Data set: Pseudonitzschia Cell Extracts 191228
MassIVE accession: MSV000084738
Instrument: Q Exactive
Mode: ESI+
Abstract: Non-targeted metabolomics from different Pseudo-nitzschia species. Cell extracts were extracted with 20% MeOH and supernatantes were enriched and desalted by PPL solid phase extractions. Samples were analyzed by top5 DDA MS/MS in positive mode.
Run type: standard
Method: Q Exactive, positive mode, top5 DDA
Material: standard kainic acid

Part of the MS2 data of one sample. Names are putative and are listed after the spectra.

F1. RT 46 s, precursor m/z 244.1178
93.070   3 <C7H9+ (C4H9NO5 lost)>
107.086   2
107.967   3
128.951   1
134.096   2
135.081   2
153.091   2 <C9H13O2+ (C2H5NO3 lost)>
166.086   2 <C9H12NO2+ (C2H6O3 lost)>
180.102   15 <C10H14NO2+ (CH2O2 + H2O lost)>
198.112   2 <C10H16NO3+ (CH2O2 lost)>
208.097   4 <C11H14NO3+ (2 H2O lost)>
220.906   2
226.107   52 <C11H16NO4+ (H2O lost)>
244.118   100 <precursor>
F2. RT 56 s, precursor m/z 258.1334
93.070   3 <C7H9+ (C5H11NO5 lost)>
96.081   2
107.086   2
134.096   2
135.080   2
153.091   2
162.091   2
166.086   2
180.102   18 <C10H14NO2+ (C2H6O3 lost)>
198.112   2
208.097   5 <C11H14NO3+ (CH6O2 lost)>
226.107   63 <C11H16NO4+ (CH4O lost)>
240.122   1
258.133   100 <precursor>
F3. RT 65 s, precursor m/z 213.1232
80.050   4
84.960   15
108.045   4
109.065   4 <C7H9O+ (C3H8N2O2 lost)>
112.040   4 <C5H6NO2+ (C5H11NO lost)>
122.097   86 <C8H12N+ (C2H5NO3 lost)>
125.986   5
143.996   9
150.091   43 <C9H12NO+ (CH5NO2 lost)>
154.086   8 <C8H12NO2+ (C2H5NO lost)>
167.118   100 <C9H15N2O+ (CH2O2 lost)>
168.101   5 <C9H14NO2+ (CH3NO lost)>
196.097   9 <C10H14NO3+ (NH3 lost)>
213.123   48 <precursor>
F4. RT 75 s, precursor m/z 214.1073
80.050   7 <C5H6N+ (C5H10O4 lost)>
88.040   8 <C3H6NO2+ (C7H10O2 lost)>
95.086   8 <C7H11+ (C3H5NO4 lost)>
105.070   6 <C8H9+ (C2H7NO4 lost)>
107.086   4 <C8H11+ (C2H5NO4 lost)>
108.081   4 <C7H10N+ (C3H6O4 lost)>
109.065   4 <C7H9O+ (C3H7NO3 lost)>
122.097   26 <C8H12N+ (C2H4O4 lost)>
123.080   4 <C8H11O+ (C2H5NO3 lost)>
126.055   6 <C6H8NO2+ (C4H8O2 lost)>
150.091   20 <C9H12NO+ (CH2O2 + H2O lost)>
168.102   89 <C9H14NO2+ (CH2O2 lost)>
196.097   13 <C10H14NO3+ (H2O lost)>
214.107   100 <precursor>
F5. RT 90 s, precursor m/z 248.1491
84.045   16 <C4H6NO+ (C7H16O4 lost)>
96.045   2
102.055   3
114.055   45 <C5H8NO2+ (C6H14O3 lost)>
130.050   3
132.066   2
142.050   32
148.060   6 <C5H10NO4+ (C6H12O lost)>
160.060   100 <C6H10NO4+ (C5H12O lost)>
198.112   1
216.123   10 <C10H18NO4+ (CH4O lost)>
248.149   26 <precursor>

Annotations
F1 (244.1178): Composition C11H18NO5+; not identified further.
F2 (258.1334): C12H20NO5+; most likely C12H19NO5 as [M+H]+. No structure assigned. Class: Carboxylic acids and derivatives.
Structure candidates for C12H19NO5 [M+H]+, most likely first: COCC=C(C)C1CNC(C(=O)O)C1CC(=O)O (in silico) 0.07 | 2-amino-3-(2,6-diformyl-4-methoxycyclohexyl)propanoic acid, COC1CC(C=O)C(CC(N)C(=O)O)C(C=O)C1 0.03 | none of these 0.90
F3 (213.1232): C10H17N2O3+; most likely C10H16N2O3 as [M+H]+. No structure assigned. Class: Carboxylic acids and derivatives.
F4 (214.1073): [M+H]+ of kainic acid (C10H15NO4); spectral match. C=C(C)C1CNC(C(=O)O)C1CC(=O)O Regioisomers cannot be ruled out by MS2. Class: Carboxylic acids and derivatives.
F5 (248.1491): C11H22NO5+; most likely C11H21NO5 as [M+H]+. No structure assigned. Class: Carboxylic acids and derivatives.
Structure candidates for C11H21NO5 [M+H]+, most likely first: COC(C)(C)CCNC(CCC(=O)O)C(=O)O (in silico) 0.16 | none of these 0.84
